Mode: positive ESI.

{"id": 1, "charge": "1+", "parent_mz": 142.1228, "mz": [131.974,113.964,97.101,70.065], "intensity": [29.8,60.1,27.9,100.0], "ion": ["","","C7H13+ loss of CH3NO","C4H8N+ loss of C4H8O"]}
Interpretation: Ion formula C8H16NO+; adduct and structure open. May be an in-source fragment. Retention 0.0 min. Energy setting: 30.

{"id": 2, "charge": "1+", "parent_mz": 102.1279, "mz": [102.128,74.097,72.081,58.065,56.050], "intensity": [100.0,17.9,3.6,8.0,1.5], "ion": ["C6H16N+ (precursor)","C4H12N+ loss of C2H4","C4H10N+ loss of C2H6","C3H8N+ loss of C3H8",""]}
Interpretation: C6H16N+; most likely C6H15N as [M+H]+. No structure assigned. Likely class: Organonitrogen compounds. Retention 0.1 min. Energy setting: 30.
Chance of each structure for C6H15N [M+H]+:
  Triethylamine, CCN(CC)CC 45%
  not listed 55%

{"id": 3, "charge": "1+", "parent_mz": 170.1177, "mz": [170.118,153.091,152.107,142.123,135.081,125.096,124.112,109.101,107.086,100.112,100.076,97.101,93.070,86.060,83.086,81.070,79.054,69.070,69.034,67.054,57.070,55.055], "intensity": [84.0,22.8,7.7,43.5,43.6,98.2,39.5,12.4,82.6,11.8,6.2,100.0,18.1,11.8,66.8,11.5,29.0,6.6,7.8,23.8,9.4,31.0], "ion": ["C9H16NO2+ (precursor)","C9H13O2+ loss of NH3","C9H14NO+ loss of H2O","C8H16NO+ loss of CO","C9H11O+ loss of H2O + NH3","C8H13O+ loss of CH3NO","C8H14N+ loss of CH2O2","C8H13+ loss of CH3NO2","C8H11+ loss of CH5NO2","C6H14N+ loss of C3H2O2","C5H10NO+ loss of C4H6O","C7H13+ loss of C2H3NO2","C7H9+ loss of C2H7NO2","C4H8NO+ loss of C5H8O","C6H11+ loss of C3H5NO2","C6H9+ loss of C3H7NO2","C6H7+ loss of C3H9NO2","C5H9+ loss of C4H7NO2","C4H5O+ loss of C5H11NO","C5H7+ loss of C4H9NO2","C4H9+ loss of C5H7NO2","C4H7+ loss of C5H9NO2"]}
Interpretation: Ion formula C9H16NO2+; adduct and structure open. Retention 0.1 min. Energy setting: 30.

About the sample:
Species: Arabidopsis thaliana
MS platform: Thermo Q Exactive HF hybrid Orbitrap
Material: plant tissue
Method: HILIC amide, positive mode
Dataset: Arabidopsis Nit1 knockout metabolomics
Repository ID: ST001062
